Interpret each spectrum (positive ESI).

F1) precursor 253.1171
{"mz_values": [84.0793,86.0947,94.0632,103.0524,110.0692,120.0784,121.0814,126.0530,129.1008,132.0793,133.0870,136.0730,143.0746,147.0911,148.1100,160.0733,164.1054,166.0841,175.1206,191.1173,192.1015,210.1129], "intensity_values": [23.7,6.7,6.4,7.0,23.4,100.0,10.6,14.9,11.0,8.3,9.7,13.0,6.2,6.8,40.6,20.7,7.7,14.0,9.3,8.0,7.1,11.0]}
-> Ion C12H17N2O4+, likely [M+H]+ of C12H16N2O4; structure open. Class: Carboxylic acids and derivatives. (p = 0.92). Observed at 43 s.
Assigned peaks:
  m/z 192.1015 C11H14NO2+ (loss of CH3NO2)
  m/z 191.1173 C11H15N2O+ (loss of CH2O3)
  m/z 175.1206 C11H15N2+ (loss of CH2O4)
  m/z 166.0841 C9H12NO2+ (loss of C3H5NO2)
  m/z 164.1054 C10H14NO+ (loss of C2H3NO3)
  m/z 160.0733 C10H10NO+ (loss of C2H7NO3)
  m/z 148.1100 C10H14N+
  m/z 147.0911 C9H11N2+
  m/z 136.0730 C8H10NO+
  m/z 132.0793 C9H10N+
  m/z 129.1008 C6H13N2O+
  m/z 126.0530 C6H8NO2+
  m/z 103.0524 C8H7+
  m/z 94.0632 C6H8N+
  m/z 86.0947 C5H12N+
  m/z 84.0793 C5H10N+

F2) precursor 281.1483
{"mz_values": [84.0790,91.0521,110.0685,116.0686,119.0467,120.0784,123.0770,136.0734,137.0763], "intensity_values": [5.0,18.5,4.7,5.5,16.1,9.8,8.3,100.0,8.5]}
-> Ion C14H21N2O4+, likely [M+H]+ of C14H20N2O4; structure open. (p = 0.97). Observed at 33 s.
Chance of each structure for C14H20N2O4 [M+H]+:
  CCCC(N)C(=O)NC(Cc1ccc(O)cc1)C(=O)O, p=0.11
  Tyrosyl-Valine, CC(C)C(NC(=O)C(N)Cc1ccc(O)cc1)C(=O)O, p=0.05
  CCC(CN)C(=O)NC(Cc1ccc(O)cc1)C(=O)O, p=0.03
  something else, p=0.81
Assigned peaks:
  m/z 136.0734 C8H10NO+
  m/z 119.0467 C8H7O+
  m/z 116.0686 C5H10NO2+
  m/z 91.0521 C7H7+
  m/z 84.0790 C5H10N+

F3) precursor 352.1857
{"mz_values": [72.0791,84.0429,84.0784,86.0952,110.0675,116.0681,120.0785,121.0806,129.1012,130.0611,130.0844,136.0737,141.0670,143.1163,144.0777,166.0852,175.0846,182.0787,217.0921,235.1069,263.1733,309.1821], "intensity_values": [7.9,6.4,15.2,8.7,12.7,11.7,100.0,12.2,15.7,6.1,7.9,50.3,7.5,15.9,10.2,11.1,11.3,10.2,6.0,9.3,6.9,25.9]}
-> Ion C17H26N3O5+, likely [M+H]+ of C17H25N3O5; structure open. (p = 0.93). Observed at 66 s.
Assigned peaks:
  m/z 263.1733 C15H23N2O2+ (loss of C2H3NO3)
  m/z 235.1069 C12H15N2O3+
  m/z 182.0787 C9H12NO3+
  m/z 175.0846 C10H11N2O+
  m/z 166.0852 C9H12NO2+
  m/z 143.1163 C7H15N2O+
  m/z 141.0670 C11H9+
  m/z 136.0737 C8H10NO+
  m/z 130.0844 C6H12NO2+
  m/z 129.1012 C6H13N2O+
  m/z 116.0681 C5H10NO2+
  m/z 86.0952 C5H12N+
  m/z 84.0429 C4H6NO+
  m/z 72.0791 C4H10N+

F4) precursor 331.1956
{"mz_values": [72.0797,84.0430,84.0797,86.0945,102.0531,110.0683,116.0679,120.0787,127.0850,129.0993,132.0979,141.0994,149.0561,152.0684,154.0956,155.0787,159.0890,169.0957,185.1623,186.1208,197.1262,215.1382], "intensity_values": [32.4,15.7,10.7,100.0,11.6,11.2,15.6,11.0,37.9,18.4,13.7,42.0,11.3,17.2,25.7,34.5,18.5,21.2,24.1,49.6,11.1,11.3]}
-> Ion C14H27N4O5+, likely [M+H]+ of C14H26N4O5; structure open. (p = 0.95). Observed at 45 s.
Assigned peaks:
  m/z 215.1382 C10H19N2O3+
  m/z 197.1262 C10H17N2O2+
  m/z 186.1208 C8H16N3O2+
  m/z 185.1623 C10H21N2O+
  m/z 169.0957 C8H13N2O2+
  m/z 159.0890 C10H11N2+
  m/z 155.0787 C7H11N2O2+
  m/z 154.0956 C7H12N3O+
  m/z 152.0684 C8H10NO2+
  m/z 141.0994 C7H13N2O+
  m/z 127.0850 C6H11N2O+
  m/z 102.0531 C4H8NO2+
  m/z 86.0945 C5H12N+
  m/z 84.0797 C5H10N+
  m/z 84.0430 C4H6NO+
  m/z 72.0797 C4H10N+

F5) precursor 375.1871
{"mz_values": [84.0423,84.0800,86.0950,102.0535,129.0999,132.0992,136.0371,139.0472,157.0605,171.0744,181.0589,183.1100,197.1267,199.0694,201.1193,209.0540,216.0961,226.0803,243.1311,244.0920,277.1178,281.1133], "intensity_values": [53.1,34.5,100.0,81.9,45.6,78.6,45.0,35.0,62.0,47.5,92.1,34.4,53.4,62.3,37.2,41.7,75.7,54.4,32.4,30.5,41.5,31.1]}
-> Ion C15H27N4O7+, likely [M+H]+ of C15H26N4O7; structure open. (p = 0.92). Observed at 44 s.
Chance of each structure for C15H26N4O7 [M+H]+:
  Glu-Asn-Leu, CC(C)CC(NC(=O)C(CC(N)=O)NC(=O)C(N)CCC(=O)O)C(=O)O, p=0.08
  Asn-Glu-Ile, CCC(C)C(NC(=O)C(CCC(=O)O)NC(=O)C(N)CC(N)=O)C(=O)O, p=0.07
  something else, p=0.85
Assigned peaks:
  m/z 281.1133 C13H17N2O5+ (loss of C2H10N2O2)
  m/z 277.1178 C14H17N2O4+ (loss of CH10N2O3)
  m/z 243.1311 C11H19N2O4+
  m/z 226.0803 C9H12N3O4+
  m/z 216.0961 C8H14N3O4+
  m/z 199.0694 C8H11N2O4+
  m/z 197.1267 C10H17N2O2+
  m/z 183.1100 C9H15N2O2+
  m/z 181.0589 C8H9N2O3+
  m/z 171.0744 C7H11N2O3+
  m/z 157.0605 C6H9N2O3+
  m/z 136.0371 C7H6NO2+
  m/z 129.0999 C6H13N2O+
  m/z 102.0535 C4H8NO2+
  m/z 86.0950 C5H12N+
  m/z 84.0800 C5H10N+

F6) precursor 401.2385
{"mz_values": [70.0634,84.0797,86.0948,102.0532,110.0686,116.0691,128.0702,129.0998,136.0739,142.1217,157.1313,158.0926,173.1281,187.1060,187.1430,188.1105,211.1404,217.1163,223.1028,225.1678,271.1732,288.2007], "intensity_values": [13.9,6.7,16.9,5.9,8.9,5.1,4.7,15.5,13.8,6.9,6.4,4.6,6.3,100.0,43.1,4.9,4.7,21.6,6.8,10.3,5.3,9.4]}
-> Ion C18H33N4O6+, likely [M+H]+ of C18H32N4O6; structure open. (p = 0.93). Observed at 90 s.
Assigned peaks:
  m/z 271.1732 C12H23N4O3+
  m/z 225.1678 C11H21N4O+
  m/z 223.1028 C6H15N4O5+
  m/z 217.1163 C9H17N2O4+
  m/z 211.1404 C11H19N2O2+
  m/z 187.1430 C9H19N2O2+
  m/z 187.1060 C8H15N2O3+
  m/z 173.1281 C8H17N2O2+
  m/z 157.1313 C8H17N2O+
  m/z 142.1217 C8H16NO+
  m/z 136.0739 C8H10NO+
  m/z 129.0998 C6H13N2O+
  m/z 128.0702 C6H10NO2+
  m/z 116.0691 C5H10NO2+
  m/z 102.0532 C4H8NO2+
  m/z 86.0948 C5H12N+
  m/z 84.0797 C5H10N+
  m/z 70.0634 C4H8N+

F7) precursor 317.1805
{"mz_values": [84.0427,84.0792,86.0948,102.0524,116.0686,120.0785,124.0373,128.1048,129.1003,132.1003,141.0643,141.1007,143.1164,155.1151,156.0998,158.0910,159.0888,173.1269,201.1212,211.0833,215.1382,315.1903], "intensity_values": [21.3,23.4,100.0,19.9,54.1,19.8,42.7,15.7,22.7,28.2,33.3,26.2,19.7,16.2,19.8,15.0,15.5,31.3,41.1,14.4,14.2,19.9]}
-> Ion C13H25N4O5+, likely [M+H]+ of C13H24N4O5; structure open. (p = 0.91). Observed at 40 s.
Assigned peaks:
  m/z 215.1382 C10H19N2O3+
  m/z 201.1212 C9H17N2O3+
  m/z 173.1269 C8H17N2O2+
  m/z 159.0888 C10H11N2+
  m/z 158.0910 C6H12N3O2+
  m/z 156.0998 C8H14NO2+
  m/z 155.1151 C8H15N2O+
  m/z 143.1164 C7H15N2O+
  m/z 141.1007 C7H13N2O+
  m/z 141.0643 C6H9N2O2+
  m/z 132.1003 C6H14NO2+
  m/z 129.1003 C6H13N2O+
  m/z 128.1048 C7H14NO+
  m/z 124.0373 C6H6NO2+
  m/z 116.0686 C5H10NO2+
  m/z 86.0948 C5H12N+
  m/z 84.0792 C5H10N+
  m/z 84.0427 C4H6NO+

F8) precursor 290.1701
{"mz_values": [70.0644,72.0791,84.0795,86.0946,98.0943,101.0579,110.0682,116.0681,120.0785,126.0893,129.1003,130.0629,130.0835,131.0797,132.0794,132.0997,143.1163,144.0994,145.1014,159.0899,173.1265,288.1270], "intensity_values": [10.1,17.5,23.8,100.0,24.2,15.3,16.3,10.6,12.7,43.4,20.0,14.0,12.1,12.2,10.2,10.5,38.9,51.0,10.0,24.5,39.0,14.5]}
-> Ion C12H24N3O5+, likely [M+H]+ of C12H23N3O5; structure open. (p = 0.91). Observed at 36 s.
Assigned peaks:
  m/z 173.1265 C8H17N2O2+
  m/z 159.0899 C10H11N2+
  m/z 144.0994 C7H14NO2+
  m/z 143.1163 C7H15N2O+
  m/z 132.0997 C6H14NO2+
  m/z 132.0794 C9H10N+
  m/z 131.0797 C5H11N2O2+
  m/z 130.0835 C6H12NO2+
  m/z 130.0629 C9H8N+
  m/z 129.1003 C6H13N2O+
  m/z 126.0893 C7H12NO+
  m/z 116.0681 C5H10NO2+
  m/z 101.0579 C5H9O2+
  m/z 98.0943 C6H12N+
  m/z 86.0946 C5H12N+
  m/z 84.0795 C5H10N+
  m/z 72.0791 C4H10N+
  m/z 70.0644 C4H8N+

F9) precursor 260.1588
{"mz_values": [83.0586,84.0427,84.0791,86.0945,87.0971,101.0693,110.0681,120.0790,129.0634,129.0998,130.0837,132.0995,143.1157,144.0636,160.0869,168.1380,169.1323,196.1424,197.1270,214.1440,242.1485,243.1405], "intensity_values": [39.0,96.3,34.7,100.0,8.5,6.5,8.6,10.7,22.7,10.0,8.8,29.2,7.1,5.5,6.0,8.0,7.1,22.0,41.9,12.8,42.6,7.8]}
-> Ion C11H22N3O4+, likely [M+H]+ of C11H21N3O4; structure open. Class: Carboxylic acids and derivatives. (p = 0.94). Observed at 28 s.
Chance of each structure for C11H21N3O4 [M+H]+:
  Gln-Ile, CCC(C)C(NC(=O)C(N)CCC(N)=O)C(=O)O, p=0.10
  Gln-Leu, CC(C)CC(NC(=O)C(N)CCC(N)=O)C(=O)O, p=0.06
  something else, p=0.84
Assigned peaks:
  m/z 242.1485 C11H20N3O3+ (loss of H2O)
  m/z 197.1270 C10H17N2O2+ (loss of CH5NO2)
  m/z 196.1424 C10H18N3O+ (loss of CH2O2 + H2O)
  m/z 169.1323 C9H17N2O+ (loss of C2H5NO3)
  m/z 168.1380 C10H18NO+ (loss of CH4N2O3)
  m/z 160.0869 C9H10N3+
  m/z 144.0636 C6H10NO3+
  m/z 143.1157 C7H15N2O+
  m/z 132.0995 C6H14NO2+
  m/z 130.0837 C6H12NO2+
  m/z 129.0998 C6H13N2O+
  m/z 129.0634 C5H9N2O2+
  m/z 101.0693 C4H9N2O+
  m/z 86.0945 C5H12N+
  m/z 84.0791 C5H10N+
  m/z 84.0427 C4H6NO+
  m/z 83.0586 C4H7N2+

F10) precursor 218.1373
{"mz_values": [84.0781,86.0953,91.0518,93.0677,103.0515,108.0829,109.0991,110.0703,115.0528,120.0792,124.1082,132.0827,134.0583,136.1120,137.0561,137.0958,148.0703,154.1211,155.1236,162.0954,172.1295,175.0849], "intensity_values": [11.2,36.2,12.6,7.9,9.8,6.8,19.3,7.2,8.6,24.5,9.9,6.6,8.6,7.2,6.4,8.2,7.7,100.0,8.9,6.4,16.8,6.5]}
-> Ion formula C10H20NO4+; adduct and structure open. (p = 0.96). Observed at 66 s.
Assigned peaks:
  m/z 154.1211 C9H16NO+ (loss of CH2O2 + H2O)
  m/z 137.0958 C9H13O+ (loss of CH7NO3)
  m/z 136.1120 C9H14N+ (loss of CH6O4)
  m/z 134.0583 C8H8NO+ (loss of C2H12O3)
  m/z 115.0528 C9H7+
  m/z 109.0991 C8H13+
  m/z 93.0677 C7H9+
  m/z 91.0518 C7H7+
  m/z 86.0953 C5H12N+

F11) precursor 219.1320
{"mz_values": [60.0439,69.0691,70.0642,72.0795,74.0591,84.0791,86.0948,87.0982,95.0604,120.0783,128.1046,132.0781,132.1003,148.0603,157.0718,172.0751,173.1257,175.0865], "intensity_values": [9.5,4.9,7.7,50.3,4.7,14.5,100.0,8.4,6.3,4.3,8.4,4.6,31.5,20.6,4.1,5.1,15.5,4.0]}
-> Ion C9H19N2O4+, likely [M+H]+ of C9H18N2O4; structure open. Class: Carboxylic acids and derivatives. (p = 0.93). Observed at 29 s.
Assigned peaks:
  m/z 173.1257 C8H17N2O2+ (loss of CH2O2)
  m/z 148.0603 C5H10NO4+ (loss of C4H9N)
  m/z 132.1003 C6H14NO2+ (loss of C3H5NO2)
  m/z 128.1046 C7H14NO+ (loss of C2H5NO3)
  m/z 95.0604 C5H7N2+
  m/z 86.0948 C5H12N+
  m/z 84.0791 C5H10N+
  m/z 74.0591 C3H8NO+
  m/z 72.0795 C4H10N+
  m/z 70.0642 C4H8N+
  m/z 69.0691 C5H9+
  m/z 60.0439 C2H6NO+

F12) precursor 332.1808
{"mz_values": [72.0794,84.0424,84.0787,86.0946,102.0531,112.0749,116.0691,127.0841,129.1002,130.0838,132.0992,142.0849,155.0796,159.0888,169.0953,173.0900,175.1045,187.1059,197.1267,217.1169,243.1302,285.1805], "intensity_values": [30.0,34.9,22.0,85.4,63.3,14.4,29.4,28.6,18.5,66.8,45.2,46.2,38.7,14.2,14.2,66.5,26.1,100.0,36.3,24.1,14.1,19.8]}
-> Ion C14H26N3O6+, likely [M+H]+ of C14H25N3O6; structure open. (p = 0.99). Observed at 56 s.
Chance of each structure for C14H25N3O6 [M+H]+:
  Glu-Ala-Ile, CCC(C)C(NC(=O)C(C)NC(=O)C(N)CCC(=O)O)C(=O)O, p=0.08
  Glu-Ala-Leu, CC(C)CC(NC(=O)C(C)NC(=O)C(N)CCC(=O)O)C(=O)O, p=0.03
  something else, p=0.89
Assigned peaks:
  m/z 243.1302 C11H19N2O4+ (loss of C3H7NO2)
  m/z 217.1169 C9H17N2O4+
  m/z 197.1267 C10H17N2O2+
  m/z 187.1059 C8H15N2O3+
  m/z 175.1045 C7H15N2O3+
  m/z 173.0900 C7H13N2O3+
  m/z 169.0953 C8H13N2O2+
  m/z 159.0888 C10H11N2+
  m/z 155.0796 C7H11N2O2+
  m/z 142.0849 C7H12NO2+
  m/z 132.0992 C6H14NO2+
  m/z 130.0838 C6H12NO2+
  m/z 129.1002 C6H13N2O+
  m/z 127.0841 C6H11N2O+
  m/z 116.0691 C5H10NO2+
  m/z 112.0749 C6H10NO+
  m/z 102.0531 C4H8NO2+
  m/z 86.0946 C5H12N+
  m/z 84.0787 C5H10N+
  m/z 84.0424 C4H6NO+
  m/z 72.0794 C4H10N+

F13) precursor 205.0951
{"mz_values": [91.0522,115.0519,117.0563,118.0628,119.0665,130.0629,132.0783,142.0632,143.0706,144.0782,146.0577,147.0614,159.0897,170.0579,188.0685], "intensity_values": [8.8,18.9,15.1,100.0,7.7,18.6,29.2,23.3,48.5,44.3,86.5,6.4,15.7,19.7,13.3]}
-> Ion formula C11H13N2O2+; adduct and structure open. Class: Indoles and derivatives. (p = 1.00). Observed at 45 s.
Assigned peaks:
  m/z 188.0685 C11H10NO2+ (loss of NH3)
  m/z 170.0579 C11H8NO+ (loss of H2O + NH3)
  m/z 159.0897 C10H11N2+ (loss of CH2O2)
  m/z 146.0577 C9H8NO+ (loss of C2H5NO)
  m/z 144.0782 C10H10N+ (loss of CH3NO2)
  m/z 142.0632 C10H8N+ (loss of CH5NO2)
  m/z 132.0783 C9H10N+ (loss of C2H3NO2)
  m/z 130.0629 C9H8N+ (loss of C2H5NO2)
  m/z 118.0628 C8H8N+ (loss of C3H5NO2)
  m/z 115.0519 C9H7+ (loss of C2H6N2O2)
  m/z 91.0522 C7H7+

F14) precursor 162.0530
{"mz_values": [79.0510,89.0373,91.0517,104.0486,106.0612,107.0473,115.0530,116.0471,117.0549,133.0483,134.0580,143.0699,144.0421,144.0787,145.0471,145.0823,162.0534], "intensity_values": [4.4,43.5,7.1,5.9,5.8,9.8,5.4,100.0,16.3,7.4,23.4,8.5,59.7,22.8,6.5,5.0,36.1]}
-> Ion formula C9H8NO2+; adduct and structure open. Class: Quinolines and derivatives. May be an in-source fragment. (p = 1.00). Observed at 89 s.
Assigned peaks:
  m/z 162.0534 precursor
  m/z 144.0421 C9H6NO+ (loss of H2O)
  m/z 134.0580 C8H8NO+ (loss of CO)
  m/z 116.0471 C8H6N+ (loss of CH2O2)
  m/z 107.0473 C7H7O+ (loss of C2HNO)
  m/z 104.0486 C7H6N+ (loss of C2H2O2)
  m/z 89.0373 C7H5+ (loss of C2H3NO2)

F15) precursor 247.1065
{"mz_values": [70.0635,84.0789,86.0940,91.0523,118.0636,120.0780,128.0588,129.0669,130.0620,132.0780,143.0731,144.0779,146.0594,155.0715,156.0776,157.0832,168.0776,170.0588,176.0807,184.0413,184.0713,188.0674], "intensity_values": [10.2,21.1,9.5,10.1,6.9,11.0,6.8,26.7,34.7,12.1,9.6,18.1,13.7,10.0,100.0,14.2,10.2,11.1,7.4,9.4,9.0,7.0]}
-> Ion C13H15N2O3+, likely [M+H]+ of C13H14N2O3; structure open. (p = 0.94). Observed at 78 s.
Chance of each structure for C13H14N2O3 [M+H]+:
  O=C(O)C1Cc2c([nH]c3ccccc23)C(CO)N1, p=0.38
  3-(2-acetyl-1H-indol-3-yl)-2-aminopropanoic acid, CC(=O)c1[nH]c2ccccc2c1CC(N)C(=O)O, p=0.04
  3-(3-acetylindol-3-yl)-2-aminopropanoic acid, CC(=O)C1(CC(N)C(=O)O)C=Nc2ccccc21, p=0.03
  something else, p=0.55
Assigned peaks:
  m/z 188.0674 C11H10NO2+ (loss of C2H5NO)
  m/z 170.0588 C11H8NO+ (loss of C2H7NO2)
  m/z 168.0776 C12H10N+ (loss of CH5NO3)
  m/z 146.0594 C9H8NO+
  m/z 144.0779 C10H10N+
  m/z 132.0780 C9H10N+
  m/z 118.0636 C8H8N+
  m/z 91.0523 C7H7+
  m/z 84.0789 C5H10N+
  m/z 70.0635 C4H8N+

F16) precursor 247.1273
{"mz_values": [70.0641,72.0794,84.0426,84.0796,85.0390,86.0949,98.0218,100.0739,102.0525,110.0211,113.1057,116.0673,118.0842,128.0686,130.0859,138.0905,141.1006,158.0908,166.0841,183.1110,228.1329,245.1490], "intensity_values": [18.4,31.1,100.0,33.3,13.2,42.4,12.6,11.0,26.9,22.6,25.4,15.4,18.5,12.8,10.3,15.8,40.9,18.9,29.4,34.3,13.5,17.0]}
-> Ion C10H19N2O5+, likely [M+H]+ of C10H18N2O5; structure open. Class: Carboxylic acids and derivatives. (p = 0.99). Observed at 25 s.
Assigned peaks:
  m/z 183.1110 C9H15N2O2+ (loss of CH2O2 + H2O)
  m/z 166.0841 C9H12NO2+ (loss of CH7NO3)
  m/z 141.1006 C7H13N2O+
  m/z 138.0905 C8H12NO+
  m/z 130.0859 C6H12NO2+
  m/z 128.0686 C6H10NO2+
  m/z 118.0842 C5H12NO2+
  m/z 113.1057 C6H13N2+
  m/z 110.0211 C5H4NO2+
  m/z 102.0525 C4H8NO2+
  m/z 100.0739 C5H10NO+
  m/z 98.0218 C4H4NO2+
  m/z 86.0949 C5H12N+
  m/z 85.0390 C3H5N2O+
  m/z 84.0796 C5H10N+
  m/z 84.0426 C4H6NO+
  m/z 72.0794 C4H10N+
  m/z 70.0641 C4H8N+

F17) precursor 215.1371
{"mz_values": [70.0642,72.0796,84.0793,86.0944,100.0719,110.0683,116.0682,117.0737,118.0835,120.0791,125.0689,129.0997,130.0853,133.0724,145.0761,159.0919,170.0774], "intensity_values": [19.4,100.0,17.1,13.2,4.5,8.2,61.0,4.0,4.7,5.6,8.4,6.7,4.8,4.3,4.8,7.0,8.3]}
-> Ion C10H19N2O3+, likely [M+H]+ of C10H18N2O3; structure open. (p = 0.94). Observed at 29 s.
Assigned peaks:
  m/z 145.0761 C9H9N2+ (loss of CH10O3)
  m/z 130.0853 C6H12NO2+ (loss of C4H7NO)
  m/z 129.0997 C6H13N2O+ (loss of C4H6O2)
  m/z 125.0689 C6H9N2O+ (loss of C4H10O2)
  m/z 116.0682 C5H10NO2+ (loss of C5H9NO)
  m/z 86.0944 C5H12N+
  m/z 84.0793 C5H10N+
  m/z 72.0796 C4H10N+
  m/z 70.0642 C4H8N+

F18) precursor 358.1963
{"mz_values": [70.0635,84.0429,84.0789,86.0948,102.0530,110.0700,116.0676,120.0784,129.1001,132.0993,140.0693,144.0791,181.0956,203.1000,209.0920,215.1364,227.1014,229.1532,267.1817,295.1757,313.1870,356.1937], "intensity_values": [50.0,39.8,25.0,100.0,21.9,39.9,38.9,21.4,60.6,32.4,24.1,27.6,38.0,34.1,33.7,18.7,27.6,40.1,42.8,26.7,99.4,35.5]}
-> Ion C16H28N3O6+, likely [M+H]+ of C16H27N3O6; structure open. (p = 0.96). Observed at 66 s.
Assigned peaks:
  m/z 229.1532 C11H21N2O3+
  m/z 227.1014 C10H15N2O4+
  m/z 215.1364 C10H19N2O3+
  m/z 203.1000 C8H15N2O4+
  m/z 181.0956 C9H13N2O2+
  m/z 144.0791 C10H10N+
  m/z 140.0693 C7H10NO2+
  m/z 132.0993 C6H14NO2+
  m/z 129.1001 C6H13N2O+
  m/z 110.0700 C5H8N3+
  m/z 102.0530 C4H8NO2+
  m/z 86.0948 C5H12N+
  m/z 84.0789 C5H10N+
  m/z 84.0429 C4H6NO+
  m/z 70.0635 C4H8N+

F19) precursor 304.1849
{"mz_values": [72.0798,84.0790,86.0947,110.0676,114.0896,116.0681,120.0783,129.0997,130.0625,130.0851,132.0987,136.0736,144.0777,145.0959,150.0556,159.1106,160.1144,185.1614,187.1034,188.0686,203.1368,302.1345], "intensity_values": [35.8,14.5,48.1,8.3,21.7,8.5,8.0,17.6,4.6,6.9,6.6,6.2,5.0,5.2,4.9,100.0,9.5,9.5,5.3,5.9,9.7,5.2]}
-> Ion C13H26N3O5+, likely [M+H]+ of C13H25N3O5; structure open. (p = 0.95). Observed at 50 s.
Assigned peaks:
  m/z 203.1368 C9H19N2O3+
  m/z 185.1614 C10H21N2O+
  m/z 159.1106 C7H15N2O2+
  m/z 145.0959 C6H13N2O2+
  m/z 136.0736 C8H10NO+
  m/z 130.0851 C6H12NO2+
  m/z 130.0625 C9H8N+
  m/z 129.0997 C6H13N2O+
  m/z 116.0681 C5H10NO2+
  m/z 114.0896 C6H12NO+
  m/z 86.0947 C5H12N+
  m/z 84.0790 C5H10N+
  m/z 72.0798 C4H10N+

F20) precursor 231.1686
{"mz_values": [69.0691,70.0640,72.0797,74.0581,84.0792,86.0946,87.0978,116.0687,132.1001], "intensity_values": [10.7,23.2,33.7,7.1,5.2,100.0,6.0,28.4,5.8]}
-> Ion formula C11H23N2O3+; adduct and structure open. Class: Carboxylic acids and derivatives. (p = 1.00). Observed at 44 s.
Assigned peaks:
  m/z 132.1001 C6H14NO2+ (loss of C5H9NO)
  m/z 116.0687 C5H10NO2+
  m/z 86.0946 C5H12N+
  m/z 84.0792 C5H10N+
  m/z 74.0581 C3H8NO+
  m/z 72.0797 C4H10N+
  m/z 70.0640 C4H8N+
  m/z 69.0691 C5H9+

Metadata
Source: Homo sapiens
Mass spectrometer: maXis
Material: homogenized human fecal material
Method: positive polarity, maXis Q-TOF
Study: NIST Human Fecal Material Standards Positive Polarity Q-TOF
